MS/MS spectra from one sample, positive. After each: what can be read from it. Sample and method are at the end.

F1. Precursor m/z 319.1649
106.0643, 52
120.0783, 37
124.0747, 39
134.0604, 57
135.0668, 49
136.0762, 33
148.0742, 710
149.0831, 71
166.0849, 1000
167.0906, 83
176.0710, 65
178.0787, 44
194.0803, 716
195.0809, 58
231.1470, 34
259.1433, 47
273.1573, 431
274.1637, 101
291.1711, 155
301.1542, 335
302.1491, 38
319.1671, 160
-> Likely formula C17H22N2O4 ([M+H]+, ion C17H23N2O4+). RT = 2.8 min.
Peak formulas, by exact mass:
106.0643 = C7H8N+
134.0604 = C8H8NO+
148.0742 = C9H10NO+
166.0849 = C9H12NO2+
176.0710 = C10H10NO2+
194.0803 = C10H12NO3+
259.1433 = C15H19N2O2+
273.1573 = C16H21N2O2+
291.1711 = C16H23N2O3+
301.1542 = C17H21N2O3+

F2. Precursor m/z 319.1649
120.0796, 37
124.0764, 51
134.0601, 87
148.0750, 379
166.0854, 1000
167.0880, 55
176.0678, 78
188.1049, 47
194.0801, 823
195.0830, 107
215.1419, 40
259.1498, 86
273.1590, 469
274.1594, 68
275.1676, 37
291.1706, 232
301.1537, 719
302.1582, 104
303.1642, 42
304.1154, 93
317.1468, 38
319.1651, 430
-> Likely formula C17H22N2O4 ([M+H]+, ion C17H23N2O4+). RT = 2.8 min.
Peak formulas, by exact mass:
124.0764 = C7H10NO+
134.0601 = C8H8NO+
148.0750 = C9H10NO+
166.0854 = C9H12NO2+
176.0678 = C10H10NO2+
188.1049 = C12H14NO+
194.0801 = C10H12NO3+
215.1419 = C15H19O+
273.1590 = C16H21N2O2+
291.1706 = C16H23N2O3+
301.1537 = C17H21N2O3+
319.1651 = precursor

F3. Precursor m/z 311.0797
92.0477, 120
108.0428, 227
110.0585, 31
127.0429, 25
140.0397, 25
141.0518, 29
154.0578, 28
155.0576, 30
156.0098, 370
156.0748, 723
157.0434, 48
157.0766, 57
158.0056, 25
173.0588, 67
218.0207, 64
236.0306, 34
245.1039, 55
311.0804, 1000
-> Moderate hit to Sulfadimethoxine, COc1cc(NS(=O)(=O)c2ccc(N)cc2)nc(OC)n1; C12H14N4O4S as [M+H]+. The formula is firmer than the structure. The spectrum does not separate it from Sulfadoxine (COc1ncnc(NS(=O)(=O)c2ccc(N)cc2)c1OC). (Benzenoids / Benzene and substituted derivatives). RT = 2.9 min.
Peak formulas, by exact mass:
92.0477 = C6H6N+
108.0428 = C6H6NO+
110.0585 = C6H8NO+
156.0098 = C6H6NO2S+
156.0748 = C6H10N3O2+
218.0207 = C6H8N3O4S+
245.1039 = C12H13N4O2+
311.0804 = precursor

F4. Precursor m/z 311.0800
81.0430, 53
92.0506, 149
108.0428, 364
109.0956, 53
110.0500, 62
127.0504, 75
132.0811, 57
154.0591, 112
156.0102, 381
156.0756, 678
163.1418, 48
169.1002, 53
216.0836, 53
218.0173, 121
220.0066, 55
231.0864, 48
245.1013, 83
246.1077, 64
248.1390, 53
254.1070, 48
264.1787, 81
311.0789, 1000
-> C12H14N4O4S, [M+H]+: Sulfadimethoxine or an isomer (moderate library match). c1(NS(=O)(=O)c2ccc(N)cc2)cc(OC)nc(OC)n1 Alternative with the same formula: Sulfadoxine (COc1ncnc(NS(=O)(=O)c2ccc(N)cc2)c1OC). Belongs to Benzene and substituted derivatives. RT = 2.9 min.
Peak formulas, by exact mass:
92.0506 = C3H10NS+
108.0428 = C6H6NO+
127.0504 = C5H7N2O2+
154.0591 = C6H8N3O2+
156.0102 = C6H6NO2S+
156.0756 = C6H10N3O2+
245.1013 = C12H13N4O2+
311.0789 = precursor

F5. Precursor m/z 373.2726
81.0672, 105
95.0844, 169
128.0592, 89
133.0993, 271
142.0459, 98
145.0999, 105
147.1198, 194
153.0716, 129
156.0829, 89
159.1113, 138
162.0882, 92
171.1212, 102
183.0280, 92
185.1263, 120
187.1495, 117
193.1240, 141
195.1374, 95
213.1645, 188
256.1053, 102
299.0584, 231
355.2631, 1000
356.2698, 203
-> Composition C24H37O3+; not identified further. RT = 3.0 min.
Peak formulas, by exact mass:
95.0844 = C7H11+
133.0993 = C10H13+
145.0999 = C11H13+
195.1374 = C12H19O2+
213.1645 = C16H21+
355.2631 = C24H35O2+

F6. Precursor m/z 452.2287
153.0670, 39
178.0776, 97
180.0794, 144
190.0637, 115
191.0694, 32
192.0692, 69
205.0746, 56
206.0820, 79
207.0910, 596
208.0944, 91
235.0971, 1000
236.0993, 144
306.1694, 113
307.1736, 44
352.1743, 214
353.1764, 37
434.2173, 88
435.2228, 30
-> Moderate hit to Valeryl-4-hydroxyvalsartan, CC(O)CCC(=O)N(Cc1ccc(-c2ccccc2-c2nn[nH]n2)cc1)C(C(=O)O)C(C)C; C24H29N5O4 as [M+H]+. The formula is firmer than the structure. Class: Organic acids and derivatives / Carboxylic acids and derivatives. RT = 3.0 min.
Peak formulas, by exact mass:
180.0794 = C13H10N+
190.0637 = C14H8N+
207.0910 = C14H11N2+
306.1694 = C18H20N5+
352.1743 = C19H22N5O2+
434.2173 = C24H28N5O3+

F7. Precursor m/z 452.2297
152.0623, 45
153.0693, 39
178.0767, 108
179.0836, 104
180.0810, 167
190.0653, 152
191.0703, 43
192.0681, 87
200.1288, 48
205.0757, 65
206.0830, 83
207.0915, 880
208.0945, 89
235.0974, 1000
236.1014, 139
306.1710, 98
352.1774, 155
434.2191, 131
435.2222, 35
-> [M+H]+ of C24H29N5O4. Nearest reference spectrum Valeryl-4-hydroxyvalsartan, CC(O)CCC(=O)N(Cc1ccc(-c2ccccc2-c2nn[nH]n2)cc1)C(C(=O)O)C(C)C; the fit is partial, so an isomer is as likely. (Organic acids and derivatives / Carboxylic acids and derivatives). RT = 3.0 min.
Peak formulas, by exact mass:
179.0836 = C14H11+
180.0810 = C13H10N+
190.0653 = C14H8N+
207.0915 = C14H11N2+
306.1710 = C18H20N5+
352.1774 = C19H22N5O2+
434.2191 = C24H28N5O3+

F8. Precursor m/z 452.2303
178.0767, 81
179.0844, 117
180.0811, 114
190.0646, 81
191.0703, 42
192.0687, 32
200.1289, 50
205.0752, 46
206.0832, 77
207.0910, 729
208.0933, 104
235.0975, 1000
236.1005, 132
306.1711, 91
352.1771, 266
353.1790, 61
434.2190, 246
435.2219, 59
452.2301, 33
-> Level 3: C24H29N5O4 | [M+H]+ | Valeryl-4-hydroxyvalsartan or isomer | CC(O)CCC(=O)N(Cc1ccc(-c2ccccc2-c2nn[nH]n2)cc1)C(C(=O)O)C(C)C. Compound class: Organic acids and derivatives > Carboxylic acids and derivatives. RT = 3.0 min.
Peak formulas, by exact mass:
179.0844 = C14H11+
180.0811 = C13H10N+
190.0646 = C14H8N+
207.0910 = C14H11N2+
235.0975 = C14H11N4+
306.1711 = C18H20N5+
352.1771 = C19H22N5O2+
434.2190 = C24H28N5O3+
452.2301 = precursor

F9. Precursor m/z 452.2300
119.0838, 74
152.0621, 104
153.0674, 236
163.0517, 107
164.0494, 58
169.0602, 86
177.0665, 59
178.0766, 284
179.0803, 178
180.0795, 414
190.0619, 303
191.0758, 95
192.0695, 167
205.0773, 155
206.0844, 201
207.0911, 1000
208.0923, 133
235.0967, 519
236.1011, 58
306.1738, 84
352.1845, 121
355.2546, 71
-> Tentative: Valeryl-4-hydroxyvalsartan (C24H29N5O4, [M+H]+), CC(O)CCC(=O)N(Cc1ccc(-c2ccccc2-c2nn[nH]n2)cc1)C(C(=O)O)C(C)C, or a close isomer. (Organic acids and derivatives / Carboxylic acids and derivatives). RT = 3.1 min.
Peak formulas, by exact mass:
153.0674 = C12H9+
163.0517 = C13H7+
179.0803 = C9H11N2O2+
180.0795 = C13H10N+
191.0758 = C5H11N4O4+
207.0911 = C14H11N2+

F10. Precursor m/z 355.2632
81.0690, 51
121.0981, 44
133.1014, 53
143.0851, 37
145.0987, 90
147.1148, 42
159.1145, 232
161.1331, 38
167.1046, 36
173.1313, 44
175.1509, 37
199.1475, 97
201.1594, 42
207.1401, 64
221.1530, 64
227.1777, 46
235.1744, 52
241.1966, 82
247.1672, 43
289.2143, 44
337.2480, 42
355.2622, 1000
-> Composition C24H35O2+; not identified further. Class: Steroids and steroid derivatives. RT = 3.1 min.
Possible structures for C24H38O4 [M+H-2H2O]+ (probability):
3beta,6beta-Dihydroxychol-4-en-24-oic Acid, CC(CCC(=O)O)C1CCC2C3CC(O)C4=CC(O)CCC4(C)C3CCC12C: 0.07
3beta,7beta-Dihydroxychol-5-en-24-oic Acid, CC(CCC(=O)O)C1CCC2C3C(O)C=C4CC(O)CCC4(C)C3CCC12C: 0.06
something else: 0.87
Peak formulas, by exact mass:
81.0690 = C6H9+
133.1014 = C10H13+
143.0851 = C11H11+
145.0987 = C11H13+
147.1148 = C11H15+
159.1145 = C12H15+
161.1331 = C12H17+
167.1046 = C10H15O2+
173.1313 = C13H17+
199.1475 = C15H19+
221.1530 = C14H21O2+
227.1777 = C17H23+
247.1672 = C16H23O2+
289.2143 = C19H29O2+
337.2480 = C24H33O+
355.2622 = precursor

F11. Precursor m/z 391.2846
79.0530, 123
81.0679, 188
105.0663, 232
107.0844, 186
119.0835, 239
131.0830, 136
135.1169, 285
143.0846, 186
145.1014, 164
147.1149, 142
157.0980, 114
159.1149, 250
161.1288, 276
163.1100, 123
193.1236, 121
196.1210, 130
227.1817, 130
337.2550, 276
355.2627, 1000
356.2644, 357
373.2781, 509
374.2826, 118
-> Composition C24H39O4+; not identified further. Class: Steroids and steroid derivatives. RT = 3.1 min.
Peak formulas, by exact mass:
79.0530 = C6H7+
81.0679 = C6H9+
107.0844 = C8H11+
119.0835 = C9H11+
131.0830 = C10H11+
135.1169 = C10H15+
143.0846 = C11H11+
145.1014 = C11H13+
147.1149 = C11H15+
159.1149 = C12H15+
163.1100 = C11H15O+
355.2627 = C24H35O2+

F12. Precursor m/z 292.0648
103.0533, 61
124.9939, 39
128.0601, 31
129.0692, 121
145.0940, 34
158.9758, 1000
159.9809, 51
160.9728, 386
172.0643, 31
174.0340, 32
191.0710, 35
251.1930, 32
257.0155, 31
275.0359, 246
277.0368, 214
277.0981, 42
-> Composition C16H16Cl2N+; not identified further. RT = 3.2 min.
Peak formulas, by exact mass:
103.0533 = C8H7+
129.0692 = C10H9+
158.9758 = C7H5Cl2+
275.0359 = C16H13Cl2+

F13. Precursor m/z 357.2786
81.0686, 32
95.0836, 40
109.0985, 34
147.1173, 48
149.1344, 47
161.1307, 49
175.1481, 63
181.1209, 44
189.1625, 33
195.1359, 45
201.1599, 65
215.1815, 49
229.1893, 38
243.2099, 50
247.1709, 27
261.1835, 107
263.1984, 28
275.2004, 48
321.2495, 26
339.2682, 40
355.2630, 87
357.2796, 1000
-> Composition C24H37O2+; not identified further. RT = 3.2 min.
Peak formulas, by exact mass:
81.0686 = C6H9+
95.0836 = C7H11+
147.1173 = C11H15+
161.1307 = C12H17+
175.1481 = C13H19+
181.1209 = C11H17O2+
189.1625 = C14H21+
195.1359 = C12H19O2+
243.2099 = C18H27+
261.1835 = C17H25O2+
263.1984 = C17H27O2+
275.2004 = C18H27O2+
339.2682 = C24H35O+
357.2796 = precursor

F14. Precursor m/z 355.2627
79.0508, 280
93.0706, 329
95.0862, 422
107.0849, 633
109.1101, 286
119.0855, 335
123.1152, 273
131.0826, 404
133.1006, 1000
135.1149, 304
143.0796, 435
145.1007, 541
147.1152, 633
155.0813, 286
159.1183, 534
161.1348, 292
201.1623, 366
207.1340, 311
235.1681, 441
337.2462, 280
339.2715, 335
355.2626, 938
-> Composition C24H35O2+; not identified further. RT = 3.2 min.
Peak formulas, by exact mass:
93.0706 = C7H9+
95.0862 = C7H11+
107.0849 = C8H11+
119.0855 = C9H11+
123.1152 = C9H15+
133.1006 = C10H13+
135.1149 = C10H15+
145.1007 = C11H13+
147.1152 = C11H15+
201.1623 = C15H21+
235.1681 = C15H23O2+
355.2626 = precursor

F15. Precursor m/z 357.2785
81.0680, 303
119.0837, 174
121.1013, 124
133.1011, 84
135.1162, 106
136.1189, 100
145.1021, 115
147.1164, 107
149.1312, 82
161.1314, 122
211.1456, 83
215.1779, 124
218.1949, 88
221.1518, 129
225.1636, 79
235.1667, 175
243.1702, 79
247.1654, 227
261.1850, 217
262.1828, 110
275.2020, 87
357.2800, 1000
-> Composition C24H37O2+; not identified further. RT = 3.3 min.
Peak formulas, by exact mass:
81.0680 = C6H9+
119.0837 = C9H11+
121.1013 = C9H13+
133.1011 = C10H13+
135.1162 = C10H15+
147.1164 = C11H15+
149.1312 = C11H17+
161.1314 = C12H17+
211.1456 = C16H19+
215.1779 = C16H23+
221.1518 = C14H21O2+
225.1636 = C17H21+
235.1667 = C15H23O2+
247.1654 = C16H23O2+
261.1850 = C17H25O2+
357.2800 = precursor

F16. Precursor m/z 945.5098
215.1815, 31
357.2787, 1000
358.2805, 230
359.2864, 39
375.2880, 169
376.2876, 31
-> Composition C48H81O14S2+; not identified further. Class: Steroids and steroid derivatives. RT = 3.5 min.
Possible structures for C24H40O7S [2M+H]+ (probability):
Ursodeoxycholic acid 3-sulfate, CC(CCC(=O)O)C1CCC2C3C(O)CC4CC(OS(=O)(=O)O)CCC4(C)C3CCC12C: 0.13
CC(CCC(=O)O)C1CCC2C3CCC4CC(OS(=O)(=O)O)CCC4(C)C3CC(O)C12C: 0.12
deoxycholic acid 12-sulfate, CC(CCC(=O)O)C1CCC2C3CCC4CC(O)CCC4(C)C3CC(OS(=O)(=O)O)C12C: 0.06
Chenodeoxycholic acid sulfate, CC(CCC(=O)O)C1CCC2C3C(OS(=O)(=O)O)CC4CC(O)CCC4(C)C3CCC12C: 0.04
something else: 0.65

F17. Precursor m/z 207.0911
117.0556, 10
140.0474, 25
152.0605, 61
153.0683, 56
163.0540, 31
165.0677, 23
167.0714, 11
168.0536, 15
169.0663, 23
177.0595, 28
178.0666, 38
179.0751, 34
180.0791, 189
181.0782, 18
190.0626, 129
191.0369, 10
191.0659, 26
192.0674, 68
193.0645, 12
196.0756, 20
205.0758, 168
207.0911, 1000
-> Composition C14H11N2+; not identified further. RT = 3.7 min.
Peak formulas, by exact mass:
140.0474 = C10H6N+
153.0683 = C12H9+
163.0540 = C13H7+
165.0677 = C13H9+
180.0791 = C13H10N+
190.0626 = C14H8N+
207.0911 = precursor

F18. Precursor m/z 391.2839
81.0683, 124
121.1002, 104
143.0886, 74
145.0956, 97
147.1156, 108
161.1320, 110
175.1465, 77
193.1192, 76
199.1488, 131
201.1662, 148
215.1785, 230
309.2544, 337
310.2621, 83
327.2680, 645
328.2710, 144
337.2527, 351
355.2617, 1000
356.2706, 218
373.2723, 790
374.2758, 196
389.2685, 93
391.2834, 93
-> Tentative: 12-Ketolithocholic acid (C24H38O4, [M+H]+), CC(CCC(=O)O)C1CCC2C3CCC4CC(O)CCC4(C)C3CC(=O)C12C, or a close isomer. Class: Steroids and steroid derivatives. RT = 3.8 min.
Peak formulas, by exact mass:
121.1002 = C9H13+
147.1156 = C11H15+
161.1320 = C12H17+
175.1465 = C13H19+
199.1488 = C15H19+
215.1785 = C16H23+
309.2544 = C23H33+
327.2680 = C23H35O+
337.2527 = C24H33O+
355.2617 = C24H35O2+
373.2723 = C24H37O3+
391.2834 = precursor

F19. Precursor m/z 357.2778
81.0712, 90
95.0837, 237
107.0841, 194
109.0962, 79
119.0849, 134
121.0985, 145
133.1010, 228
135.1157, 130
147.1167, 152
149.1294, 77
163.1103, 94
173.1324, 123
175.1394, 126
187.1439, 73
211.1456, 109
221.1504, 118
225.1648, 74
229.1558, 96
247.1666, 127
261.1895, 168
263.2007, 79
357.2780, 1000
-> Composition C24H37O2+; not identified further. Class: Steroids and steroid derivatives. RT = 3.9 min.
Possible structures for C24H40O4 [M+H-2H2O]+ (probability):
CC(CCC(=O)O)C1CCC2C3(O)CCC4CCCCC4(C)C3CC(O)C12C: 0.05
Deoxycholic acid, CC(CCC(=O)O)C1CCC2C3CCC4CC(O)CCC4(C)C3CC(O)C12C: 0.05
11beta,12beta-Dihydroxy-5beta-cholan-24-oic Acid, CC(CCC(=O)O)C1CCC2C3CCC4CCCCC4(C)C3C(O)C(O)C12C: 0.03
something else: 0.87
Peak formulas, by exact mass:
95.0837 = C7H11+
107.0841 = C8H11+
119.0849 = C9H11+
133.1010 = C10H13+
135.1157 = C10H15+
147.1167 = C11H15+
163.1103 = C11H15O+
173.1324 = C13H17+
211.1456 = C16H19+
221.1504 = C14H21O2+
229.1558 = C16H21O+
247.1666 = C16H23O2+
263.2007 = C17H27O2+
357.2780 = precursor

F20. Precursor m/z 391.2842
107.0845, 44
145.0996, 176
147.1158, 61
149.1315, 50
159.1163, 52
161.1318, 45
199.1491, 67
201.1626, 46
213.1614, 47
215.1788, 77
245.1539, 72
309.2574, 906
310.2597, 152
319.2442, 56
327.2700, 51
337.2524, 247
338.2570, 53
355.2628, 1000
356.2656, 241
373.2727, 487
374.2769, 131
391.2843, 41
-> Neutral formula C24H38O4 ([M+H]+); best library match 12-Ketolithocholic acid, SMILES CC(CCC(=O)O)C1CCC2C3CCC4CC(O)CCC4(C)C3CC(=O)C12C. Belongs to Steroids and steroid derivatives. RT = 3.9 min.
Peak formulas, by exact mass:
107.0845 = C8H11+
145.0996 = C11H13+
147.1158 = C11H15+
149.1315 = C11H17+
159.1163 = C12H15+
161.1318 = C12H17+
201.1626 = C15H21+
213.1614 = C16H21+
215.1788 = C16H23+
245.1539 = C16H21O2+
309.2574 = C23H33+
337.2524 = C24H33O+
355.2628 = C24H35O2+
373.2727 = C24H37O3+
391.2843 = precursor

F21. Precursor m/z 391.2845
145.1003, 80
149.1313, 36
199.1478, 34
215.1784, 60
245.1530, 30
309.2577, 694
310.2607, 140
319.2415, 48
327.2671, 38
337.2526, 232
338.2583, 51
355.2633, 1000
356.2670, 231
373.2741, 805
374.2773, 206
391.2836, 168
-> Level 2: 12-Ketolithocholic acid | C24H38O4 | [M+H]+ | CC(CCC(=O)O)C1CCC2C3CCC4CC(O)CCC4(C)C3CC(=O)C12C. Belongs to Lipids and lipid-like molecules > Steroids and steroid derivatives. RT = 3.9 min.
Peak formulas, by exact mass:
145.1003 = C11H13+
149.1313 = C11H17+
199.1478 = C15H19+
215.1784 = C16H23+
245.1530 = C16H21O2+
309.2577 = C23H33+
319.2415 = C24H31+
327.2671 = C23H35O+
337.2526 = C24H33O+
355.2633 = C24H35O2+
373.2741 = C24H37O3+
391.2836 = precursor

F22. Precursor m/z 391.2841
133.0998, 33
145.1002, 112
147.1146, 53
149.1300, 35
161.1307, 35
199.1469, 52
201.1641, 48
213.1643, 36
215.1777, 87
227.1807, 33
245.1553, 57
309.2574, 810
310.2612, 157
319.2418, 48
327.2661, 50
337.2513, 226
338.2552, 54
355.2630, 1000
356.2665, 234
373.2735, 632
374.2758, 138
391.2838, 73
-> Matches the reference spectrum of 12-Ketolithocholic acid. Formula C24H38O4, ion [M+H]+, structure CC(CCC(=O)O)C1CCC2C3CCC4CC(O)CCC4(C)C3CC(=O)C12C. Belongs to Steroids and steroid derivatives. RT = 3.9 min.
Peak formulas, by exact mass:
145.1002 = C11H13+
149.1300 = C11H17+
161.1307 = C12H17+
199.1469 = C15H19+
201.1641 = C15H21+
213.1643 = C16H21+
215.1777 = C16H23+
309.2574 = C23H33+
319.2418 = C24H31+
327.2661 = C23H35O+
337.2513 = C24H33O+
355.2630 = C24H35O2+
373.2735 = C24H37O3+
391.2838 = precursor

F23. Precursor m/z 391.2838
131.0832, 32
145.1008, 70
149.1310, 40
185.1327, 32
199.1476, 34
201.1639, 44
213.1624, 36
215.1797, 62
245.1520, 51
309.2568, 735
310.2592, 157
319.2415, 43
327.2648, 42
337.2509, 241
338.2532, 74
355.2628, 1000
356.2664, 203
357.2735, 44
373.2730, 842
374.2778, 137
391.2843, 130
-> [M+H]+, C24H38O4, CC(CCC(=O)O)C1CCC2C3CCC4CC(O)CCC4(C)C3CC(=O)C12C, 12-Ketolithocholic acid [level 2]. Class: Steroids and steroid derivatives. RT = 3.9 min.
Peak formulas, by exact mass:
145.1008 = C11H13+
149.1310 = C11H17+
199.1476 = C15H19+
201.1639 = C15H21+
213.1624 = C16H21+
215.1797 = C16H23+
245.1520 = C16H21O2+
309.2568 = C23H33+
319.2415 = C24H31+
327.2648 = C23H35O+
337.2509 = C24H33O+
355.2628 = C24H35O2+
373.2730 = C24H37O3+
391.2843 = precursor

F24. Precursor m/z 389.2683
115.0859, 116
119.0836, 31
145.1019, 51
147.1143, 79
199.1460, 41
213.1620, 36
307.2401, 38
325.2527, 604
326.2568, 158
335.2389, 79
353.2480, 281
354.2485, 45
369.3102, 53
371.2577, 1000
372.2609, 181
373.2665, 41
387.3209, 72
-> Composition C24H37O4+; not identified further. Class: Steroids and steroid derivatives. RT = 4.0 min.
Peak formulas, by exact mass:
145.1019 = C11H13+
147.1143 = C11H15+
199.1460 = C15H19+
325.2527 = C23H33O+
353.2480 = C24H33O2+
371.2577 = C24H35O3+

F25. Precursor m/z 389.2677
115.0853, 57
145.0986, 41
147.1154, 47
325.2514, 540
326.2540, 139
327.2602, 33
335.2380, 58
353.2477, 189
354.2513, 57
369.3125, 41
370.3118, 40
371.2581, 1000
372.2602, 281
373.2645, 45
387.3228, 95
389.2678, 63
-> Composition C24H37O4+; not identified further. Class: Steroids and steroid derivatives. RT = 4.0 min.
Peak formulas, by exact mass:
145.0986 = C11H13+
147.1154 = C11H15+
325.2514 = C23H33O+
335.2380 = C24H31O+
353.2477 = C24H33O2+
371.2581 = C24H35O3+
389.2678 = precursor

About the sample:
Organism: Homo sapiens
Acquired on: maXis
Material: feces
Method: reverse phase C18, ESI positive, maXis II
Clinical group: liver cirrhosis
Extract: methanol-water (1:1)
Title: twin study
